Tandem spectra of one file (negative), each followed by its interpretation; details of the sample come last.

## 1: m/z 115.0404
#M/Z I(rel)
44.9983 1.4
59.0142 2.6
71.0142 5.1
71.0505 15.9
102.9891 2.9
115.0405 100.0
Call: C5H7O3-; most likely C5H8O3 as [M-H]-. No structure assigned. Confidence 0.98. tR 68 s. Energy setting: 30.
Chance of each structure for C5H8O3 [M-H]-: Levulinic acid, CC(=O)CCC(=O)O (36%); 2-methyloxetane-3-carboxylic acid, CC1OCC1C(=O)O (6%); other (58%)
Annotated peaks: 115.0405 = C5H7O3- (precursor); 71.0505 = C4H7O- (loss of CO2); 71.0142 = C3H3O2- (loss of C2H4O); 59.0142 = C2H3O2- (loss of C3H4O); 44.9983 = CHO2- (loss of C4H6O)

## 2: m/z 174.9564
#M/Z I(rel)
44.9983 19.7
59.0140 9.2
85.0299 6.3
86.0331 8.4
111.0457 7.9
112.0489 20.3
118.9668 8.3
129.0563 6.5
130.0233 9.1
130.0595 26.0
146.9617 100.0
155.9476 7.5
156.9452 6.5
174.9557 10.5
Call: Composition CH3O8S-; not identified further. May be an in-source fragment. Confidence 0.95. tR 67 s. Energy setting: 30.
Annotated peaks: 174.9557 = CH3O8S- (precursor); 156.9452 = CHO7S- (loss of H2O); 146.9617 = H3O7S- (loss of CO); 44.9983 = CHO2-

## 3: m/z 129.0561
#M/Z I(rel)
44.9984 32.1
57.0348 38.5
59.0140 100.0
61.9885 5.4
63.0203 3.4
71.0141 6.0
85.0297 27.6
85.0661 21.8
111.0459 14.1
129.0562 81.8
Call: Composition C6H9O3-; not identified further. Confidence 1.00. tR 65 s. Energy setting: 30.
Annotated peaks: 129.0562 = C6H9O3- (precursor); 111.0459 = C6H7O2- (loss of H2O); 85.0661 = C5H9O- (loss of CO2); 85.0297 = C4H5O2- (loss of C2H4O); 71.0141 = C3H3O2- (loss of C3H6O); 59.0140 = C2H3O2- (loss of C4H6O); 57.0348 = C3H5O- (loss of C3H4O2); 44.9984 = CHO2- (loss of C5H8O)

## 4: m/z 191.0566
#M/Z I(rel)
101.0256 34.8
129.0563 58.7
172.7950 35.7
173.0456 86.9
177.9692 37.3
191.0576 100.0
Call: Composition C7H11O6-; not identified further. Confidence 0.99. tR 63 s. Energy setting: 30.
Annotated peaks: 191.0576 = C7H11O6- (precursor); 173.0456 = C7H9O5- (loss of H2O); 129.0563 = C6H9O3- (loss of CH2O3); 101.0256 = C4H5O3- (loss of C3H6O3)

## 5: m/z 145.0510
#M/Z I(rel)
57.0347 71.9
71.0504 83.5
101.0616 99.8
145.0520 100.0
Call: Composition C6H9O4-; not identified further. Confidence 1.00. tR 66 s. Energy setting: 30.
Annotated peaks: 145.0520 = C6H9O4- (precursor); 101.0616 = C5H9O2- (loss of CO2); 71.0504 = C4H7O- (loss of C2H2O3); 57.0347 = C3H5O- (loss of C3H4O3)

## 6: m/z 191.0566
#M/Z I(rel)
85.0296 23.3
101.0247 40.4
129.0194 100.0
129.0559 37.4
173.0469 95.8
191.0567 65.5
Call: Composition C7H11O6-; not identified further. Confidence 1.00. tR 67 s. Energy setting: 30.
Annotated peaks: 191.0567 = C7H11O6- (precursor); 173.0469 = C7H9O5- (loss of H2O); 129.0559 = C6H9O3- (loss of CH2O3); 129.0194 = C5H5O4- (loss of C2H6O2); 101.0247 = C4H5O3- (loss of C3H6O3); 85.0296 = C4H5O2-

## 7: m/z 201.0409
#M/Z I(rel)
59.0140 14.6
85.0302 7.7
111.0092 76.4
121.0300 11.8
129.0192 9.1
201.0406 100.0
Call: Composition C8H9O6-; not identified further. Confidence 0.99. tR 64 s. Energy setting: 30.
Chance of each structure for C8H10O6 [M-H]-: 3-ethoxycarbonylpent-2-enedioic acid, CCOC(=O)C(=CC(=O)O)CC(=O)O (17%); other (83%)
Annotated peaks: 201.0406 = C8H9O6- (precursor); 129.0192 = C5H5O4- (loss of C3H4O2); 121.0300 = C7H5O2- (loss of CH4O4); 111.0092 = C5H3O3- (loss of C3H6O3); 85.0302 = C4H5O2-; 59.0140 = C2H3O2-

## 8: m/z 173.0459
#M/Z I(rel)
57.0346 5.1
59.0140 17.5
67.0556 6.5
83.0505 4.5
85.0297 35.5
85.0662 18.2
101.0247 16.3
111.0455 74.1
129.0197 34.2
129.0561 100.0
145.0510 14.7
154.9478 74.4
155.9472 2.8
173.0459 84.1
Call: C7H9O5-; most likely C7H10O5 as [M-H]-. No structure assigned. Confidence 0.99. tR 63 s. Energy setting: 30.
Chance of each structure for C7H10O5 [M-H]-: 2-Oxoheptanedioic acid, O=C(O)CCCCC(=O)C(=O)O (30%); C=C(C(=O)O)C(O)CCC(=O)O (in silico) (5%); 2-(2-oxoethyl)pentanedioic acid, O=CCC(CCC(=O)O)C(=O)O (4%); O=C(O)CCC1OC(=O)CC1O (in silico) (3%); other (58%)
Annotated peaks: 173.0459 = C7H9O5- (precursor); 145.0510 = C6H9O4- (loss of CO); 129.0561 = C6H9O3- (loss of CO2); 129.0197 = C5H5O4- (loss of C2H4O); 111.0455 = C6H7O2- (loss of CH2O3); 101.0247 = C4H5O3- (loss of C3H4O2); 85.0662 = C5H9O- (loss of C2O4); 85.0297 = C4H5O2- (loss of C3H4O3); 83.0505 = C5H7O- (loss of C2H2O4); 67.0556 = C5H7-; 59.0140 = C2H3O2-; 57.0346 = C3H5O-

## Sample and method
Acquired on: Thermo Orbitrap Exploris 120
Treatment: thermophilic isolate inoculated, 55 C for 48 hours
Material: sterilized milk culture
Group: thermophile
Strain: isolate CR2
Method: negative ion mode
Sample: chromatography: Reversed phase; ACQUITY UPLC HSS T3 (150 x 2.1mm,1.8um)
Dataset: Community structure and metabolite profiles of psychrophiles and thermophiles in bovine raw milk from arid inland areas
